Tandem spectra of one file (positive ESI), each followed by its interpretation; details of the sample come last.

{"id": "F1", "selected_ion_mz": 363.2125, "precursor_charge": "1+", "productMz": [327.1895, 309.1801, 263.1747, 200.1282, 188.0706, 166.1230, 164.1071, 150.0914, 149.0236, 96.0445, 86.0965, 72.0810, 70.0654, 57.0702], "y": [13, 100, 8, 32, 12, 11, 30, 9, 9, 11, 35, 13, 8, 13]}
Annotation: Ion C16H31N2O7+, likely [M+H]+ of C16H30N2O7; structure open. RT = 0.9 min.
Annotated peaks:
309.1801 C16H25N2O4+ (3 H2O lost)
263.1747 C15H23N2O2+
200.1282 C10H18NO3+
188.0706 C11H10NO2+
166.1230 C10H16NO+
164.1071 C10H14NO+
150.0914 C9H12NO+
149.0236 C8H5O3+
96.0445 C5H6NO+
86.0965 C5H12N+
72.0810 C4H10N+
70.0654 C4H8N+
57.0702 C4H9+

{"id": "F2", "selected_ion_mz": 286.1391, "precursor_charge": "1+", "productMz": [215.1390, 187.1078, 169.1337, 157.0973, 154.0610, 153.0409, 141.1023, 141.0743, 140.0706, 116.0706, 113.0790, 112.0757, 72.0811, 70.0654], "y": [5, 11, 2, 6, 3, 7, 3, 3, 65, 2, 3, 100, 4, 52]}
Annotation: Ion C12H20N3O5+, likely [M+H]+ of C12H19N3O5; structure open. Class: Carboxylic acids and derivatives. RT = 0.4 min.
Possible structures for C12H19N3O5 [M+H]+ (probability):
CC(=O)N1CCCC1C(=O)NC(CCC(N)=O)C(=O)O (in silico) (0.15)
something else (0.85)
Annotated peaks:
215.1390 C10H19N2O3+ (C2HNO2 lost)
187.1078 C8H15N2O3+ (C4H5NO2 lost)
157.0973 C7H13N2O2+
140.0706 C7H10NO2+
112.0757 C6H10NO+
70.0654 C4H8N+

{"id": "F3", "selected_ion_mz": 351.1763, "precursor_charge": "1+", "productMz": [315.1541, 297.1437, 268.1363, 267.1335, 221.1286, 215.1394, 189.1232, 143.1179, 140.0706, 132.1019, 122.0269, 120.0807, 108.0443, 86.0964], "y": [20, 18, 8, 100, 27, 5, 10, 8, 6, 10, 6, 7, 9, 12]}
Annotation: Ion C14H27N2O8+, likely [M+H]+ of C14H26N2O8; structure open. Class: Carboxylic acids and derivatives. RT = 0.6 min.
Annotated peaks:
315.1541 C14H23N2O6+ (2 H2O lost)
297.1437 C14H21N2O5+ (3 H2O lost)
267.1335 C13H19N2O4+ (CH8O4 lost)
221.1286 C12H17N2O2+
215.1394 C10H19N2O3+
189.1232 C8H17N2O3+
143.1179 C7H15N2O+
140.0706 C7H10NO2+
132.1019 C6H14NO2+
120.0807 C8H10N+
108.0443 C6H6NO+
86.0964 C5H12N+

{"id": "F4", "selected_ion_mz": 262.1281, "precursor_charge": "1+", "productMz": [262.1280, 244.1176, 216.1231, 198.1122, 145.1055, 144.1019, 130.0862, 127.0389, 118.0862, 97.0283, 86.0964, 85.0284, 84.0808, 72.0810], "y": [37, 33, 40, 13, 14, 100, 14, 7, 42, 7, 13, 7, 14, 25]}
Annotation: Ion formula C11H20NO6+; adduct and structure open. Class: Carboxylic acids and derivatives. RT = 0.3 min.
Annotated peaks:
262.1280 C11H20NO6+ (precursor)
244.1176 C11H18NO5+ (H2O lost)
216.1231 C10H18NO4+ (CH2O2 lost)
198.1122 C10H16NO3+ (CH2O2 + H2O lost)
144.1019 C7H14NO2+
130.0862 C6H12NO2+
127.0389 C6H7O3+
118.0862 C5H12NO2+
97.0283 C5H5O2+
86.0964 C5H12N+
85.0284 C4H5O2+
84.0808 C5H10N+
72.0810 C4H10N+

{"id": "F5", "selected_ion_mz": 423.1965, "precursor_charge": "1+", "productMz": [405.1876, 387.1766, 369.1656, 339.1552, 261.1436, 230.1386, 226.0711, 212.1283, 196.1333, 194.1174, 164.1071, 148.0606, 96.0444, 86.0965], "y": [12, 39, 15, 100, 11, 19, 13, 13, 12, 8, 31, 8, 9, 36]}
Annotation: Ion C17H31N2O10+, likely [M+H]+ of C17H30N2O10; structure open. RT = 0.4 min.
Possible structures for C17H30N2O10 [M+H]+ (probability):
N-Fructosyl isoleucylglutamate, CCC(C)C(NCC1(O)OCC(O)C(O)C1O)C(=O)NC(CCC(=O)O)C(=O)O (0.14)
CC(C)CC(NCC(=O)C(O)C(O)C(O)CO)C(=O)NC(CCC(=O)O)C(=O)O (in silico) (0.10)
something else (0.76)
Annotated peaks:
405.1876 C17H29N2O9+ (H2O lost)
387.1766 C17H27N2O8+ (2 H2O lost)
369.1656 C17H25N2O7+ (3 H2O lost)
339.1552 C16H23N2O6+ (CH8O4 lost)
261.1436 C11H21N2O5+
230.1386 C11H20NO4+
226.0711 C10H12NO5+
212.1283 C11H18NO3+
196.1333 C11H18NO2+
194.1174 C11H16NO2+
164.1071 C10H14NO+
148.0606 C5H10NO4+
96.0444 C5H6NO+
86.0965 C5H12N+

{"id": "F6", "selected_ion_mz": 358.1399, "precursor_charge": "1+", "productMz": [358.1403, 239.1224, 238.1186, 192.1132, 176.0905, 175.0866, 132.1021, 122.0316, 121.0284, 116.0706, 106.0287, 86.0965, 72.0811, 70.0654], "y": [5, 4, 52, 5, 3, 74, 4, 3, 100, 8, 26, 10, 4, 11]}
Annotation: Ion C18H20N3O5+, likely [M+H]+ of C18H19N3O5; structure open. RT = 1.5 min.
Annotated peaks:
358.1403 C18H20N3O5+ (precursor)
238.1186 C11H16N3O3+
192.1132 C10H14N3O+
175.0866 C10H11N2O+
121.0284 C7H5O2+
116.0706 C5H10NO2+
106.0287 C6H4NO+
86.0965 C5H12N+
72.0811 C4H10N+
70.0654 C4H8N+

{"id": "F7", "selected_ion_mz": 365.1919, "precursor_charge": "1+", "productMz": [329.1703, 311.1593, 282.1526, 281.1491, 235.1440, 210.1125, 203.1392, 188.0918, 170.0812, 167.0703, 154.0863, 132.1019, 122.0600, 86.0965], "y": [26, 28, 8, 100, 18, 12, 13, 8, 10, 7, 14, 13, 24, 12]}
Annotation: Ion C15H29N2O8+, likely [M+H]+ of C15H28N2O8; structure open. Class: Carboxylic acids and derivatives. RT = 0.6 min.
Annotated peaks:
329.1703 C15H25N2O6+ (2 H2O lost)
311.1593 C15H23N2O5+ (3 H2O lost)
281.1491 C14H21N2O4+ (CH8O4 lost)
235.1440 C13H19N2O2+
203.1392 C9H19N2O3+
188.0918 C8H14NO4+
170.0812 C8H12NO3+
167.0703 C9H11O3+
154.0863 C8H12NO2+
132.1019 C6H14NO2+
122.0600 C7H8NO+
86.0965 C5H12N+

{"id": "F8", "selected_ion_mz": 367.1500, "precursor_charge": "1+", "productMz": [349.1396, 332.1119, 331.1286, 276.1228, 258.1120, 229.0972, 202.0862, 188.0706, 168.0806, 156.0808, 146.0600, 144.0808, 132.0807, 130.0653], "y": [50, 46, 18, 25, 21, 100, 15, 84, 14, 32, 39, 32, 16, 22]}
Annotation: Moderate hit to 1-beta-D-Glucopyranosyl-L-tryptophan, NC(Cc1cn(C2OC(CO)C(O)C(O)C2O)c2ccccc12)C(=O)O; C17H22N2O7 as [M+H]+. The formula is firmer than the structure. Belongs to Nucleosides, nucleotides, and analogues / Nucleoside and nucleotide analogues. RT = 0.6 min.
Annotated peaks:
332.1119 C17H18NO6+ (H2O + NH3 lost)
276.1228 C15H18NO4+ (C2H5NO3 lost)
258.1120 C15H16NO3+
229.0972 C13H13N2O2+
202.0862 C12H12NO2+
188.0706 C11H10NO2+
168.0806 C12H10N+
156.0808 C11H10N+
146.0600 C9H8NO+
144.0808 C10H10N+
132.0807 C9H10N+
130.0653 C9H8N+

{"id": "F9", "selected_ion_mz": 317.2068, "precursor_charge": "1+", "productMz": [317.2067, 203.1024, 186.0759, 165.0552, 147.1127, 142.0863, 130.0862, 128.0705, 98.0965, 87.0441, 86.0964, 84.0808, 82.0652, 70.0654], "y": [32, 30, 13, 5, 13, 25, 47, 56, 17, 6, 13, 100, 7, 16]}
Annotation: Ion C15H29N2O5+, likely [M+H]+ of C15H28N2O5; structure open. Class: Carboxylic acids and derivatives. RT = 1.1 min.
Annotated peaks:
317.2067 C15H29N2O5+ (precursor)
203.1024 C8H15N2O4+
186.0759 C8H12NO4+
165.0552 C9H9O3+
147.1127 C6H15N2O2+
142.0863 C7H12NO2+
130.0862 C6H12NO2+
128.0705 C6H10NO2+
98.0965 C6H12N+
87.0441 C4H7O2+
86.0964 C5H12N+
84.0808 C5H10N+
82.0652 C5H8N+
70.0654 C4H8N+

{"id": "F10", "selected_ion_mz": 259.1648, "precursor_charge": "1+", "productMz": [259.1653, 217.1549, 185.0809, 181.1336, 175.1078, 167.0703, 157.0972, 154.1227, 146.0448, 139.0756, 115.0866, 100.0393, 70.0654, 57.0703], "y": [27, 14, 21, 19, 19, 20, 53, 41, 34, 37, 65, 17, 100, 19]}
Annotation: Ion C12H23N2O4+, likely [M+H]+ of C12H22N2O4; structure open. Class: Carboxylic acids and derivatives. RT = 1.6 min.
Annotated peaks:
259.1653 C12H23N2O4+ (precursor)
217.1549 C10H21N2O3+ (C2H2O lost)
185.0809 C9H13O4+ (C3H10N2 lost)
181.1336 C10H17N2O+ (C2H6O3 lost)
175.1078 C7H15N2O3+ (C5H8O lost)
167.0703 C9H11O3+ (C3H12N2O lost)
157.0972 C7H13N2O2+
154.1227 C9H16NO+
146.0448 C5H8NO4+
139.0756 C8H11O2+
115.0866 C5H11N2O+
100.0393 C4H6NO2+
70.0654 C4H8N+
57.0703 C4H9+

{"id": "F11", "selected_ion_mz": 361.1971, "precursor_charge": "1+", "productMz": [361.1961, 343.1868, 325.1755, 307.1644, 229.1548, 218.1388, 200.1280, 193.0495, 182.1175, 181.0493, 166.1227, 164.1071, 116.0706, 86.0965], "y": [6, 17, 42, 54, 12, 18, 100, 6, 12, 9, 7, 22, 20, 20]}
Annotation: Ion C16H29N2O7+, likely [M+H]+ of C16H28N2O7; structure open. Class: Carboxylic acids and derivatives. RT = 1.4 min.
Annotated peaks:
361.1961 C16H29N2O7+ (precursor)
343.1868 C16H27N2O6+ (H2O lost)
325.1755 C16H25N2O5+ (2 H2O lost)
307.1644 C16H23N2O4+ (3 H2O lost)
229.1548 C11H21N2O3+
218.1388 C10H20NO4+
200.1280 C10H18NO3+
193.0495 C10H9O4+
182.1175 C10H16NO2+
181.0493 C9H9O4+
166.1227 C10H16NO+
164.1071 C10H14NO+
116.0706 C5H10NO2+
86.0965 C5H12N+

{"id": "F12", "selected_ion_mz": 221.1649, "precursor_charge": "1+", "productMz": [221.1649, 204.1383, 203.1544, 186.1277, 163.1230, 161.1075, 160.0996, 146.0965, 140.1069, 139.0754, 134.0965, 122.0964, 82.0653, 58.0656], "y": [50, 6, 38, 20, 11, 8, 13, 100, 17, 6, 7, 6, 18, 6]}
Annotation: Ion C13H21N2O+, likely [M+H]+ of C13H20N2O; structure open. RT = 1.5 min.
Annotated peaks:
221.1649 C13H21N2O+ (precursor)
204.1383 C13H18NO+ (NH3 lost)
203.1544 C13H19N2+ (H2O lost)
186.1277 C13H16N+ (H2O + NH3 lost)
163.1230 C10H15N2+ (C3H6O lost)
161.1075 C10H13N2+ (C3H8O lost)
160.0996 C10H12N2+•
146.0965 C10H12N+ (C3H9NO lost)
140.1069 C8H14NO+ (C5H7N lost)
134.0965 C9H12N+ (C4H9NO lost)
122.0964 C8H12N+ (C5H9NO lost)
82.0653 C5H8N+
58.0656 C3H8N+

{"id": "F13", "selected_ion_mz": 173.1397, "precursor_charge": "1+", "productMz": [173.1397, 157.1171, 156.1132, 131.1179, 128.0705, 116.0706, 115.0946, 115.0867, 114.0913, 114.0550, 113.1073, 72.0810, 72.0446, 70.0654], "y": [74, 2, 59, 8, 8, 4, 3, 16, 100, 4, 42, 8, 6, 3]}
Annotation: Putatively Acetylagmatine (C7H16N4O, [M+H]+): CC(=O)NCCCCN=C(N)N Stereochemistry is not determined. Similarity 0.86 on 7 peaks. RT = 0.3 min.
Annotated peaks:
173.1397 C7H17N4O+ (precursor)
156.1132 C7H14N3O+ (NH3 lost)
131.1179 C6H15N2O+ (CH2N2 lost)
115.0867 C5H11N2O+ (C2H6N2 lost)
114.0913 C6H12NO+ (piece *CCCCNC(C)=O)
113.1073 C6H13N2+ (CH4N2O lost)

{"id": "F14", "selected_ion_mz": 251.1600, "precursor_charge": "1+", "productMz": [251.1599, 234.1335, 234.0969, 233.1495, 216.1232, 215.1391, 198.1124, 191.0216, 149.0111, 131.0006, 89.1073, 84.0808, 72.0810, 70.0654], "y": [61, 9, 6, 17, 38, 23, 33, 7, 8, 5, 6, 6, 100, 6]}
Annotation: Ion C10H23N2O5+, likely [M+H]+ of C10H22N2O5; structure open. Class: Organooxygen compounds. RT = 0.2 min.
Possible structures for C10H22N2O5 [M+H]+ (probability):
NCCCCNCC(=O)C(O)C(O)C(O)CO (in silico) (0.05)
NCCCCNC1C(O)OC(CO)C(O)C1O (in silico) (0.04)
NCCCCNCC1(O)OC(CO)C(O)C1O (in silico) (0.04)
NCCCCNC(C=O)C(O)C(O)C(O)CO (in silico) (0.03)
something else (0.84)
Annotated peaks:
251.1599 C10H23N2O5+ (precursor)
234.1335 C10H20NO5+ (NH3 lost)
233.1495 C10H21N2O4+ (H2O lost)
216.1232 C10H18NO4+ (H2O + NH3 lost)
215.1391 C10H19N2O3+ (2 H2O lost)
198.1124 C10H16NO3+ (2 H2O + NH3 lost)
89.1073 C4H13N2+
84.0808 C5H10N+
72.0810 C4H10N+
70.0654 C4H8N+

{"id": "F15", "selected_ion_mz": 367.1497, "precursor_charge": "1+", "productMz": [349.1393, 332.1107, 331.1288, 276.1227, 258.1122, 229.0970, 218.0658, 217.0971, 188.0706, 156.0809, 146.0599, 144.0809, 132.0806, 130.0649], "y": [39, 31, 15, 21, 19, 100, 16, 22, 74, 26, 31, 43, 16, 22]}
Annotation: [M+H]+ of C17H22N2O7. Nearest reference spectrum 1-beta-D-Glucopyranosyl-L-tryptophan, NC(Cc1cn(C2OC(CO)C(O)C(O)C2O)c2ccccc12)C(=O)O; the fit is partial, so an isomer is as likely. Class: Nucleosides, nucleotides, and analogues / Nucleoside and nucleotide analogues. RT = 1.0 min.
Annotated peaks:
276.1227 C15H18NO4+ (C2H5NO3 lost)
258.1122 C15H16NO3+
229.0970 C13H13N2O2+
218.0658 C8H12NO6+
188.0706 C11H10NO2+
156.0809 C11H10N+
146.0599 C9H8NO+
144.0809 C10H10N+
132.0806 C9H10N+
130.0649 C9H8N+

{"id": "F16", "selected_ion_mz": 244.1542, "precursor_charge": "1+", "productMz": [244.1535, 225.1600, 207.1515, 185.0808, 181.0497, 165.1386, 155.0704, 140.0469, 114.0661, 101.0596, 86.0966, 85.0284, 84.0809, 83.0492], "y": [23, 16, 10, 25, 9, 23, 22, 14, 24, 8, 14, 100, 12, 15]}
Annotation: Level 3: CAR 5:1 | C12H21NO4 | [M+H]+. RT = 1.1 min.
Annotated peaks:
244.1535 C12H22NO4+ (precursor)
185.0808 C9H13O4+ (C3H9N lost)
155.0704 C8H11O3+ (C4H11NO lost)
140.0469 C7H8O3+•
101.0596 C5H9O2+
86.0966 C5H12N+
85.0284 C4H5O2+
84.0809 C5H10N+
83.0492 C5H7O+

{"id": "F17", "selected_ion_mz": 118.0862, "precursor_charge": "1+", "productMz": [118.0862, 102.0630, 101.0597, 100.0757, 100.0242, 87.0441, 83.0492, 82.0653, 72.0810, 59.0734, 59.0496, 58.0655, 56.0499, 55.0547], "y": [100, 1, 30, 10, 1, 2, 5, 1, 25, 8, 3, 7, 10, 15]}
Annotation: Level 3: C5H11NO2 | [M+H]+ | 5-aminopentanoate or isomer | OC(=O)CCCCN Could also be 3-Amino-2,2-dimethylpropanoic acid (CC(C)(CN)C(=O)O). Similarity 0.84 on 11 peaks. RT = 0.3 min.
Annotated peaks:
118.0862 C5H12NO2+ (precursor)
101.0597 C5H9O2+ (NH3 lost)
100.0757 C5H10NO+ (H2O lost)
83.0492 C5H7O+ (H2O + NH3 lost)
82.0653 C5H8N+ (2 H2O lost)
72.0810 C4H10N+ (CH2O2 lost)
59.0496 C3H7O+ (C2H5NO lost)
58.0655 C3H8N+ (C2H4O2 lost)
56.0499 C3H6N+ (C2H6O2 lost)
55.0547 C4H7+ (CH5NO2 lost)

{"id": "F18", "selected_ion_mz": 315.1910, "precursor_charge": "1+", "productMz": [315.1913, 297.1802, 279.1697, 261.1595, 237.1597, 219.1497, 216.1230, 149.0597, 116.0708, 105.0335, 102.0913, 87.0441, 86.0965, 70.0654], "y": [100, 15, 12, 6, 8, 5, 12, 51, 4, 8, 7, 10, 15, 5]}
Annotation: Ion formula C15H27N2O5+; adduct and structure open. RT = 1.4 min.
Annotated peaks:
315.1913 C15H27N2O5+ (precursor)
297.1802 C15H25N2O4+ (H2O lost)
279.1697 C15H23N2O3+ (2 H2O lost)
261.1595 C15H21N2O2+ (3 H2O lost)
237.1597 C13H21N2O2+ (C2H6O3 lost)
219.1497 C13H19N2O+ (C2H8O4 lost)
216.1230 C10H18NO4+ (C5H9NO lost)
149.0597 C9H9O2+
116.0708 C5H10NO2+
105.0335 C7H5O+
102.0913 C5H12NO+
87.0441 C4H7O2+
86.0965 C5H12N+
70.0654 C4H8N+

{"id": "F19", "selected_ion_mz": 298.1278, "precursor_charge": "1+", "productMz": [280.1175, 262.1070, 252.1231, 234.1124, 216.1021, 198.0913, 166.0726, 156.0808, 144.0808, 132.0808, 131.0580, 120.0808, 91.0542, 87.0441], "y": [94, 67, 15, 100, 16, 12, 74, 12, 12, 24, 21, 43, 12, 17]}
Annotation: Ion C14H20NO6+, likely [M+H]+ of C14H19NO6; structure open. Class: Carboxylic acids and derivatives. RT = 0.5 min.
Possible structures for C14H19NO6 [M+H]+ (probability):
O=C(O)C(Cc1ccccc1)NCC(=O)C(O)C(O)CO (0.17)
O=C(O)C(Cc1ccccc1)NCC1(O)OCC(O)C1O (0.14)
something else (0.69)
Annotated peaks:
280.1175 C14H18NO5+ (H2O lost)
262.1070 C14H16NO4+ (2 H2O lost)
252.1231 C13H18NO4+ (CH2O2 lost)
234.1124 C13H16NO3+ (CH2O2 + H2O lost)
216.1021 C13H14NO2+ (CH6O4 lost)
198.0913 C13H12NO+
156.0808 C11H10N+
144.0808 C10H10N+
132.0808 C9H10N+
120.0808 C8H10N+
91.0542 C7H7+
87.0441 C4H7O2+

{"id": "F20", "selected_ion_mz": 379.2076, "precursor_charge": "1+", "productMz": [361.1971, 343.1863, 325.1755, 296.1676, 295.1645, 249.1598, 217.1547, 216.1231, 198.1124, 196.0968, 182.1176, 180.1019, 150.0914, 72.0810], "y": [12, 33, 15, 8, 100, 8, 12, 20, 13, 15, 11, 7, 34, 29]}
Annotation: Ion C16H31N2O8+, likely [M+H]+ of C16H30N2O8; structure open. Class: Carboxylic acids and derivatives. RT = 0.5 min.
Possible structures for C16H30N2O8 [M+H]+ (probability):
CC(C)C(NC(=O)C(NCC(=O)C(O)C(O)C(O)CO)C(C)C)C(=O)O (in silico) (0.12)
CC(C)C(NC(=O)C(NCC1(O)OC(CO)C(O)C1O)C(C)C)C(=O)O (in silico) (0.04)
something else (0.84)
Annotated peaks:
361.1971 C16H29N2O7+ (H2O lost)
343.1863 C16H27N2O6+ (2 H2O lost)
325.1755 C16H25N2O5+ (3 H2O lost)
295.1645 C15H23N2O4+ (CH8O4 lost)
249.1598 C14H21N2O2+
217.1547 C10H21N2O3+
216.1231 C10H18NO4+
198.1124 C10H16NO3+
196.0968 C10H14NO3+
182.1176 C10H16NO2+
180.1019 C10H14NO2+
150.0914 C9H12NO+
72.0810 C4H10N+

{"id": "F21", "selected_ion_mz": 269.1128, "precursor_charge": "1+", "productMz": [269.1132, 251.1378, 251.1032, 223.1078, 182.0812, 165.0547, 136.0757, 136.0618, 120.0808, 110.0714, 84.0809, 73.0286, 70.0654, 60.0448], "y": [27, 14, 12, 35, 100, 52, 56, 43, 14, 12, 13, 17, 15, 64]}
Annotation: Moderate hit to Ser-Tyr, NC(CO)C(=O)NC(Cc1ccc(O)cc1)C(=O)O; C12H16N2O5 as [M+H]+. The formula is firmer than the structure. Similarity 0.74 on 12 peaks. RT = 0.4 min.
Annotated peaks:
269.1132 C12H17N2O5+ (precursor)
251.1032 C12H15N2O4+ (H2O lost)
223.1078 C11H15N2O3+ (CH2O2 lost)
182.0812 C9H12NO3+ (C3H5NO2 lost)
165.0547 C9H9O3+
136.0757 C8H10NO+
60.0448 C2H6NO+

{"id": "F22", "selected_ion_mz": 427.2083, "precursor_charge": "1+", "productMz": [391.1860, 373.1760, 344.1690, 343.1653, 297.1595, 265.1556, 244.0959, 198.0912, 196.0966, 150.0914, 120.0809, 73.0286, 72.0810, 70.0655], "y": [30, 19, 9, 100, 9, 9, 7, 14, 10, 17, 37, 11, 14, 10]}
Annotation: Ion C20H31N2O8+, likely [M+H]+ of C20H30N2O8; structure open. Class: Carboxylic acids and derivatives. RT = 1.4 min.
Possible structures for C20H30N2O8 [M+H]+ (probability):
CC(C)C(NC(=O)C(Cc1ccccc1)NCC(=O)C(O)C(O)C(O)CO)C(=O)O (in silico) (0.13)
something else (0.87)
Annotated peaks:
391.1860 C20H27N2O6+ (2 H2O lost)
373.1760 C20H25N2O5+ (3 H2O lost)
343.1653 C19H23N2O4+ (CH8O4 lost)
297.1595 C18H21N2O2+
265.1556 C14H21N2O3+
198.0912 C13H12NO+
196.0966 C10H14NO3+
150.0914 C9H12NO+
120.0809 C8H10N+
73.0286 C3H5O2+
72.0810 C4H10N+
70.0655 C4H8N+

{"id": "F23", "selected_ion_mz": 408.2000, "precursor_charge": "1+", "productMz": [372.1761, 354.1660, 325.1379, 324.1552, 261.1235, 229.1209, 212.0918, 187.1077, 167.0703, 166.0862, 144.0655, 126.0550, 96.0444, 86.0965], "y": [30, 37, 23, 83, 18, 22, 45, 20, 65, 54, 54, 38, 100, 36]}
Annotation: Ion C16H30N3O9+, likely [M+H]+ of C16H29N3O9; structure open. RT = 0.6 min.
Annotated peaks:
372.1761 C16H26N3O7+ (2 H2O lost)
354.1660 C16H24N3O6+ (3 H2O lost)
325.1379 C15H21N2O6+ (CH9NO3 lost)
324.1552 C15H22N3O5+ (CH8O4 lost)
261.1235 C14H17N2O3+
229.1209 C13H15N3O+•
212.0918 C10H14NO4+
187.1077 C8H15N2O3+
167.0703 C9H11O3+
166.0862 C9H12NO2+
144.0655 C6H10NO3+
126.0550 C6H8NO2+
96.0444 C5H6NO+
86.0965 C5H12N+

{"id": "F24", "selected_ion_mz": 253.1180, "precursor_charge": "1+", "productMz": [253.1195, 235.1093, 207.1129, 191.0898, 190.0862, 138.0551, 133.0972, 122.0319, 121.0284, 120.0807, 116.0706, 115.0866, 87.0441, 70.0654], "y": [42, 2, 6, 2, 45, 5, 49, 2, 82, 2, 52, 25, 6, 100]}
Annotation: Level 3: related to the [M+CH3CN+H]+ ion of Madurastatin B2, O=C(NC(CO)C(=O)O)c1ccccc1O, with +H2 -O (-13.9793 Da). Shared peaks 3, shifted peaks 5. That gives C10H13NO4 ([M+CH3CN+H]+). The link is tentative. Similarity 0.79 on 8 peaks. RT = 1.2 min.
Annotated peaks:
253.1195 C12H17N2O4+ (precursor)
190.0862 C11H12NO2+ (CH5NO2 lost)
138.0551 C7H8NO2+
133.0972 C5H13N2O2+
121.0284 C7H5O2+
116.0706 C5H10NO2+
70.0654 C4H8N+

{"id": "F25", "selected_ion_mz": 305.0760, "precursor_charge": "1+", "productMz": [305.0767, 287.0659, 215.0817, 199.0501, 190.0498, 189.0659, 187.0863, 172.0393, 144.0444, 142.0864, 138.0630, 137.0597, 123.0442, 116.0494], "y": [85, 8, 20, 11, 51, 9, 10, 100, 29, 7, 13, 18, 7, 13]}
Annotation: Ion C14H13N2O6+, likely [M+H]+ of C14H12N2O6; structure open. Class: Carboxylic acids and derivatives. RT = 1.4 min.
Possible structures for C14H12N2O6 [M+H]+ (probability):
2-(2-oxo-1,2-dihydroquinoline-4-carboxamido)succinic acid, O=C(O)CC(NC(=O)c1cc(O)nc2ccccc12)C(=O)O (0.17)
something else (0.83)
Annotated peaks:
305.0767 C14H13N2O6+ (precursor)
287.0659 C14H11N2O5+ (H2O lost)
215.0817 C12H11N2O2+ (C2H2O4 lost)
199.0501 C11H7N2O2+
190.0498 C10H8NO3+
189.0659 C10H9N2O2+
187.0863 C11H11N2O+
172.0393 C10H6NO2+
144.0444 C9H6NO+
137.0597 C8H9O2+
123.0442 C7H7O2+
116.0494 C8H6N+

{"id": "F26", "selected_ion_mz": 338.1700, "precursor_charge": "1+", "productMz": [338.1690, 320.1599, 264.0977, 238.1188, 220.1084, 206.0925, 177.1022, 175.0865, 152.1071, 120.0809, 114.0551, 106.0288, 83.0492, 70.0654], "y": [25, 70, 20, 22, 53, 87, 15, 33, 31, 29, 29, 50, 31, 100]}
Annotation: Ion C16H24N3O5+, likely [M+H]+ of C16H23N3O5; structure open. Class: Carboxylic acids and derivatives. RT = 0.7 min.
Annotated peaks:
338.1690 C16H24N3O5+ (precursor)
320.1599 C16H22N3O4+ (H2O lost)
264.0977 C12H14N3O4+ (C4H10O lost)
238.1188 C11H16N3O3+
220.1084 C11H14N3O2+
206.0925 C10H12N3O2+
177.1022 C10H13N2O+
175.0865 C10H11N2O+
152.1071 C9H14NO+
120.0809 C8H10N+
114.0551 C5H8NO2+
106.0288 C6H4NO+
83.0492 C5H7O+
70.0654 C4H8N+

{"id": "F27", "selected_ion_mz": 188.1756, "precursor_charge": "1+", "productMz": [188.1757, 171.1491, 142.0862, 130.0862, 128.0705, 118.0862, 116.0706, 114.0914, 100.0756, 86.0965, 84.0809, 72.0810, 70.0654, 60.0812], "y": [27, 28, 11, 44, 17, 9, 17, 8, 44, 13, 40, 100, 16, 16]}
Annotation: C9H21N3O, seen as [M+H]+. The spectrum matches N1-Acetylspermidine, CC(=O)NCCCNCCCCN (MSI level 2). Regioisomers cannot be ruled out by MS2. RT = 0.3 min.
Annotated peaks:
188.1757 C9H22N3O+ (precursor)
171.1491 C9H19N2O+ (NH3 lost)
114.0914 C6H12NO+ (C3H10N2 lost)
100.0756 C5H10NO+ (piece *CCCNC(C)=O)
86.0965 C5H12N+
84.0809 C5H10N+
72.0810 C4H10N+ (piece *CCCCN)
70.0654 C4H8N+
60.0812 C3H10N+

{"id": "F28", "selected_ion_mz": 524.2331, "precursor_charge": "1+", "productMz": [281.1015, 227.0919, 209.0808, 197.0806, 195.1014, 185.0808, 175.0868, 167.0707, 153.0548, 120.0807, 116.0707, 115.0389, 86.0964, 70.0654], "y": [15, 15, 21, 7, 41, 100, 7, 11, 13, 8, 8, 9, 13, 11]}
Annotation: Ion C22H38NO13+, likely [M+NH4]+ of C22H34O13; structure open. Class: Organooxygen compounds. RT = 1.7 min.
Annotated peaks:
281.1015 C14H17O6+
227.0919 C11H15O5+
209.0808 C11H13O4+
197.0806 C10H13O4+
195.1014 C11H15O3+
185.0808 C9H13O4+
167.0707 C9H11O3+
153.0548 C8H9O3+
115.0389 C5H7O3+

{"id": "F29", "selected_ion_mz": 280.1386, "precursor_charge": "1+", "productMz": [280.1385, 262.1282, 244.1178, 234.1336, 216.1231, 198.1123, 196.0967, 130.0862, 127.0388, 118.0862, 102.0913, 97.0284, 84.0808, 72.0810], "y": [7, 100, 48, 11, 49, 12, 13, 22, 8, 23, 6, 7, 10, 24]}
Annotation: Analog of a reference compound (CC(C)(C)C(N)C(=O)OCC(=O)C(O)C(O)C(O)CO); mass difference -14.0157, -CH2. 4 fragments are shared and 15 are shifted. Likely C11H21NO7, observed as [M+H]+. The scaffold is a hypothesis. RT = 0.3 min.
Annotated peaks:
280.1385 C11H22NO7+ (precursor)
262.1282 C11H20NO6+ (H2O lost)
244.1178 C11H18NO5+ (2 H2O lost)
234.1336 C10H20NO5+ (CH2O2 lost)
216.1231 C10H18NO4+ (CH2O2 + H2O lost)
198.1123 C10H16NO3+ (CH6O4 lost)
196.0967 C10H14NO3+ (CH8O4 lost)
130.0862 C6H12NO2+
118.0862 C5H12NO2+
102.0913 C5H12NO+
97.0284 C5H5O2+
84.0808 C5H10N+
72.0810 C4H10N+

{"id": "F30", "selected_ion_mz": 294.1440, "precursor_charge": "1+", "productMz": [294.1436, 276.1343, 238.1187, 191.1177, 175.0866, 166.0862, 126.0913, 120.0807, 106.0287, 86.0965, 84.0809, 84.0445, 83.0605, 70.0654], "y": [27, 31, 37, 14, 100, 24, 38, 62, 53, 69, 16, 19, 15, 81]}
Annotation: Ion C14H20N3O4+, likely [M+H]+ of C14H19N3O4; structure open. RT = 0.7 min.
Possible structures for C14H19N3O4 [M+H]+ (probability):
CCC(=O)NC(CCCNC(=O)c1cccnc1)C(=O)O (in silico) (0.13)
Gln-Phe, NC(=O)CCC(N)C(=O)NC(Cc1ccccc1)C(=O)O (0.03)
something else (0.84)
Annotated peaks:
294.1436 C14H20N3O4+ (precursor)
276.1343 C14H18N3O3+ (H2O lost)
238.1187 C11H16N3O3+ (C3H4O lost)
191.1177 C11H15N2O+
175.0866 C10H11N2O+
166.0862 C9H12NO2+
126.0913 C7H12NO+
120.0807 C8H10N+
106.0287 C6H4NO+
86.0965 C5H12N+
84.0809 C5H10N+
84.0445 C4H6NO+
83.0605 C4H7N2+
70.0654 C4H8N+

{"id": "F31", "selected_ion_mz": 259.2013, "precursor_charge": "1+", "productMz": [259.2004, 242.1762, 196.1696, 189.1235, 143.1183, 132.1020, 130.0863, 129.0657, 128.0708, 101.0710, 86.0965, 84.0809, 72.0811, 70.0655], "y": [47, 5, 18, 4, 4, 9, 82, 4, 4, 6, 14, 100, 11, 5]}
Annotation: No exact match. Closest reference: Lys-C8:0, CCCCCCCC(=O)NC(CCCCN)C(=O)O ([M+H]+ 273.2173), shifted by -14.0157 (-CH2). (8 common, 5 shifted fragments) That gives C13H26N2O3 ([M+H]+). The scaffold is a hypothesis. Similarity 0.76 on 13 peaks. RT = 0.8 min.
Annotated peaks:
259.2004 C13H27N2O3+ (precursor)
242.1762 C13H24NO3+ (NH3 lost)
196.1696 C12H22NO+ (CH5NO2 lost)
130.0863 C6H12NO2+
128.0708 C6H10NO2+
86.0965 C5H12N+
84.0809 C5H10N+
72.0811 C4H10N+
70.0655 C4H8N+

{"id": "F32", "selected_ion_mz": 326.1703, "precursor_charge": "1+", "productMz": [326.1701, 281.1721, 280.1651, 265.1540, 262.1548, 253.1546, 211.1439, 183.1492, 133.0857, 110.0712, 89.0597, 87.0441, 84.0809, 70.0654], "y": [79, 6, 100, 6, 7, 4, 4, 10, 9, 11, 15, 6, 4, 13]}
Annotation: Ion C15H24N3O5+, likely [M+H]+ of C15H23N3O5; structure open. RT = 1.5 min.
Annotated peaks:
326.1701 C15H24N3O5+ (precursor)
280.1651 C14H22N3O3+ (CH2O2 lost)
265.1540 C14H21N2O3+ (CH3NO2 lost)
262.1548 C14H20N3O2+ (CH2O2 + H2O lost)
211.1439 C11H19N2O2+
183.1492 C10H19N2O+
133.0857 C6H13O3+
110.0712 C5H8N3+
89.0597 C4H9O2+
87.0441 C4H7O2+
84.0809 C5H10N+
70.0654 C4H8N+

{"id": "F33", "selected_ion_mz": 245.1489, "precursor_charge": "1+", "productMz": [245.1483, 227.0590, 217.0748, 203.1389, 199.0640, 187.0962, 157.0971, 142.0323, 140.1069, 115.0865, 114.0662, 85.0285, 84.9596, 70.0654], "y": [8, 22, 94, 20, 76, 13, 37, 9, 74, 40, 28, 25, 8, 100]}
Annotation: [M+H]+ of C11H20N2O4; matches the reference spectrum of CCCC(=O)NCCCC(NC(C)=O)C(=O)O. RT = 1.0 min.
Annotated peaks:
245.1483 C11H21N2O4+ (precursor)
203.1389 C9H19N2O3+ (C2H2O lost)
187.0962 C9H15O4+ (C2H6N2 lost)
157.0971 C7H13N2O2+ (C4H8O2 lost)
140.1069 C8H14NO+
115.0865 C5H11N2O+
85.0285 C4H5O2+
70.0654 C4H8N+

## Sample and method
Source given for the study: environmental samples
MS platform: Q Exactive
Preparation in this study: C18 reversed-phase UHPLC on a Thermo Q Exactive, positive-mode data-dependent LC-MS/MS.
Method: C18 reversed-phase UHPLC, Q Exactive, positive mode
Study: EMP 500 Metabolomics
Accession: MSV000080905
